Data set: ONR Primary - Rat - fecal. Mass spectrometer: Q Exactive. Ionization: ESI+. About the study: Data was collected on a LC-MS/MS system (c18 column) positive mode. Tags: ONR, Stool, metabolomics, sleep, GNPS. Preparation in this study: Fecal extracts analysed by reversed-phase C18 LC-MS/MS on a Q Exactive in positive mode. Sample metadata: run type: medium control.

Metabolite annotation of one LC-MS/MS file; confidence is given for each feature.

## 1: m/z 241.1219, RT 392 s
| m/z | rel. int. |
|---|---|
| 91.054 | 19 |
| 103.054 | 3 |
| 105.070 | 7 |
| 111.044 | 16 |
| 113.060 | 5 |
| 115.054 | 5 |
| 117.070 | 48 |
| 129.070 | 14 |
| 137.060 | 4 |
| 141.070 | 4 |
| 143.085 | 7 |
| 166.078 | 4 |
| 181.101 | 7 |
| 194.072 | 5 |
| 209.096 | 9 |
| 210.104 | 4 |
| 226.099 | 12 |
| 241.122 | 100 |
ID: Composition C16H17O2+; not identified further.
Peak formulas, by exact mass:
- m/z 91.054 C7H7+
- m/z 103.054 C8H7+
- m/z 105.070 C8H9+
- m/z 111.044 C6H7O2+
- m/z 113.060 C6H9O2+
- m/z 115.054 C9H7+
- m/z 117.070 C9H9+
- m/z 129.070 C10H9+
- m/z 137.060 C8H9O2+
- m/z 141.070 C11H9+
- m/z 143.085 C11H11+
- m/z 181.101 C14H13+
- m/z 209.096 C15H13O+
- m/z 226.099 C15H14O2+•
- m/z 241.122 precursor

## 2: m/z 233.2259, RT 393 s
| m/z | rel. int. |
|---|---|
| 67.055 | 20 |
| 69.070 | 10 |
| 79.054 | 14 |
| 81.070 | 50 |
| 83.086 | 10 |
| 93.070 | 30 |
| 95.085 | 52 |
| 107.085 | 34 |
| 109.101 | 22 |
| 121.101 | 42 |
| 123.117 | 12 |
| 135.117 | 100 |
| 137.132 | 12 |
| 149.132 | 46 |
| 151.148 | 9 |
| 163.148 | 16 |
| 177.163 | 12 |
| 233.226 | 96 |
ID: Composition C17H29+; not identified further.
Peak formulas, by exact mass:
- m/z 67.055 C5H7+
- m/z 69.070 C5H9+
- m/z 79.054 C6H7+
- m/z 81.070 C6H9+
- m/z 83.086 C6H11+
- m/z 93.070 C7H9+
- m/z 95.085 C7H11+
- m/z 107.085 C8H11+
- m/z 109.101 C8H13+
- m/z 121.101 C9H13+
- m/z 123.117 C9H15+
- m/z 135.117 C10H15+
- m/z 137.132 C10H17+
- m/z 149.132 C11H17+
- m/z 151.148 C11H19+
- m/z 163.148 C12H19+
- m/z 177.163 C13H21+
- m/z 233.226 precursor

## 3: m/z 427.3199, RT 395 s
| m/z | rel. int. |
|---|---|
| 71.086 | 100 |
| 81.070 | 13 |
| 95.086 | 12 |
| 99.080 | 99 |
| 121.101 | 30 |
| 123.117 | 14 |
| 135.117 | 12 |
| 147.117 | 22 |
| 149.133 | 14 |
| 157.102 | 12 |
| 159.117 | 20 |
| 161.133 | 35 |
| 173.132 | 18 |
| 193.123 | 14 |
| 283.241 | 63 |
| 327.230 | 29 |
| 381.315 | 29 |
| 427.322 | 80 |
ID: Composition C28H43O3+; not identified further.
Peak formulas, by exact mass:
- m/z 71.086 C5H11+
- m/z 81.070 C6H9+
- m/z 95.086 C7H11+
- m/z 99.080 C6H11O+
- m/z 121.101 C9H13+
- m/z 123.117 C9H15+
- m/z 135.117 C10H15+
- m/z 147.117 C11H15+
- m/z 149.133 C11H17+
- m/z 157.102 C12H13+
- m/z 159.117 C12H15+
- m/z 161.133 C12H17+
- m/z 173.132 C13H17+
- m/z 193.123 C12H17O2+
- m/z 283.241 C21H31+
- m/z 381.315 C27H41O+
- m/z 427.322 precursor
